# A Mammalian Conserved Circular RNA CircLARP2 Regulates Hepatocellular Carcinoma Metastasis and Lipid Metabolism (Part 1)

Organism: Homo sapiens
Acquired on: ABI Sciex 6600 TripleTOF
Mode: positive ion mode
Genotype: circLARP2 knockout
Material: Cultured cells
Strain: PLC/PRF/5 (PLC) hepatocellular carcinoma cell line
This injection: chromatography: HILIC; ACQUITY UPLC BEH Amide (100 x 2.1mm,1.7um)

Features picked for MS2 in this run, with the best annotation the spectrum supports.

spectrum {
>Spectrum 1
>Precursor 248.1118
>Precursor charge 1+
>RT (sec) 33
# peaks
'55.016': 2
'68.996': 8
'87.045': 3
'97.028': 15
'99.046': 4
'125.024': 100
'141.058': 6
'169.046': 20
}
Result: The ion is C10H18NO6+.
Peaks:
68.996 C3HO2+
97.028 C5H5O2+
125.024 C6H5O3+

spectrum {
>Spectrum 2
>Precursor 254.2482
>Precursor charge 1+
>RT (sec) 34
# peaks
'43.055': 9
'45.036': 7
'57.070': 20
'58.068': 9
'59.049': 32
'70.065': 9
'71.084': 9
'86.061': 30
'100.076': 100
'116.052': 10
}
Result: The ion is C16H32NO+. Another ion of the same compound would help confirm this.
Peaks:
43.055 C3H7+
57.070 C4H9+
59.049 C3H7O+
70.065 C4H8N+
71.084 C5H11+
86.061 C4H8NO+
100.076 C5H10NO+

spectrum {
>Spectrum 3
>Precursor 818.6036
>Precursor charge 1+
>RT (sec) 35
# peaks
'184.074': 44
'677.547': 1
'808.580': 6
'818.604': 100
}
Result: [M+H]+ of PC O-40:7, C48H84NO7P (rule-based lipid annotation).

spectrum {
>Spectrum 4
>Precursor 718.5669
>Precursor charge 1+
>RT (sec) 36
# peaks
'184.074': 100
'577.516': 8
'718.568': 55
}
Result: C40H81NO7P+; most likely C40H80NO7P as [M+H]+. No structure assigned.
Peaks:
577.516 C37H69O4+
718.568 C40H81NO7P+ (precursor)

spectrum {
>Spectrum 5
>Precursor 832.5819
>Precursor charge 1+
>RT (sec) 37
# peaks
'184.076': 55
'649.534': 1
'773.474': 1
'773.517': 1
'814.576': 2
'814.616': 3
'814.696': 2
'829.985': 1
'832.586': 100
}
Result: C48H83NO8P+; most likely C48H82NO8P as [M+H]+. No structure assigned.
Peaks:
184.076 C12H10NO+
814.576 C48H81NO7P+
832.586 C48H83NO8P+ (precursor)

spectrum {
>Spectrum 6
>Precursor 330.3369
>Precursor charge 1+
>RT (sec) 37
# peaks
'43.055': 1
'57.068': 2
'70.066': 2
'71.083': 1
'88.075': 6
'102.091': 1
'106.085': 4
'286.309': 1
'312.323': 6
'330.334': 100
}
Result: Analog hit: Lauryldiethanolamine | CCCCCCCCCCCCN(CCO)CCO | [M+H]+ | delta +56.0626 | +C4H8. Likely C20H43NO2, observed as [M+H]+. Most simply C4H8 more (longer chain), position undetermined. The formula is firmer than the structure.
Peaks:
57.068 C4H9+
70.066 C4H8N+
88.075 C4H10NO+
102.091 C5H12NO+
106.085 C4H12NO2+
286.309 C18H40NO+
330.334 C20H44NO2+ (precursor)

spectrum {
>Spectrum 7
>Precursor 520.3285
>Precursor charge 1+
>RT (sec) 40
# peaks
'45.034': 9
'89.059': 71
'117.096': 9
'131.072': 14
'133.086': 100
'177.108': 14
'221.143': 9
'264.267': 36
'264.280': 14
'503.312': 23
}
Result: The ion is C22H50NO12+. Likely class: Organooxygen compounds.
Peaks:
45.034 C2H5O+
89.059 C4H9O2+
133.086 C6H13O3+
264.267 C18H34N+

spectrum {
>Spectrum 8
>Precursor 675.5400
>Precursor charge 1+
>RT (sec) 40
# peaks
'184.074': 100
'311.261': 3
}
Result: Lipid: SM 32:1;O2 (C37H75N2O6P, [M+H]+).

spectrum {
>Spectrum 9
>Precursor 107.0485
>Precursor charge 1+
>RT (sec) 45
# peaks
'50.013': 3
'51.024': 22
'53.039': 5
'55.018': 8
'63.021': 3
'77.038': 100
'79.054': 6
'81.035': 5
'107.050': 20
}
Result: The ion is C7H7O+.
Peaks:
53.039 C4H5+
55.018 C3H3O+
77.038 C6H5+
79.054 C6H7+
107.050 C7H7O+ (precursor)

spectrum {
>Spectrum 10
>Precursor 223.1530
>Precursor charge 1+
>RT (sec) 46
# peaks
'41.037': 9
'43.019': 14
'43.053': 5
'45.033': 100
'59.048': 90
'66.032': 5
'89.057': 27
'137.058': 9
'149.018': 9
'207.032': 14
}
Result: C10H23O5+; most likely C10H22O5 as [M+H]+. No structure assigned.
Peaks:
41.037 C3H5+
45.033 C2H5O+
59.048 C3H7O+
Candidates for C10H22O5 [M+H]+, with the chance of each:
Tetraglyme, COCCOCCOCCOCCOC 0.26
COCCOCCCOCCOCCO (in silico) 0.05
CC(O)COC(C)COCCOCCO (in silico) 0.03
something else 0.66

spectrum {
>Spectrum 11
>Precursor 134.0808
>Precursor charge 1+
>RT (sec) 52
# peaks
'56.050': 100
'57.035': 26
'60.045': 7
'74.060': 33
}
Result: The ion is C5H12NO3+.
Peaks:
56.050 C3H6N+
57.035 C3H5O+
60.045 C2H6NO+
74.060 C3H8NO+

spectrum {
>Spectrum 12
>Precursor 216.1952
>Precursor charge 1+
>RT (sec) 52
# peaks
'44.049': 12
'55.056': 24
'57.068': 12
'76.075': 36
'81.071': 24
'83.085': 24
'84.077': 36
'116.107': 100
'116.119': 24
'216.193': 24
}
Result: C12H26NO2+; most likely C12H25NO2 as [M+H]+. No structure assigned.
Peaks:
44.049 C2H6N+
76.075 C3H10NO+
81.071 C6H9+
83.085 C6H11+
116.107 C6H14NO+
216.193 C12H26NO2+ (precursor)
Candidates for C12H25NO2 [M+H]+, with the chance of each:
1-(2-methoxyethyl)-2,2,6,6-tetramethylpiperidin-4-ol, COCCN1C(C)(C)CC(O)CC1(C)C 0.40
something else 0.60
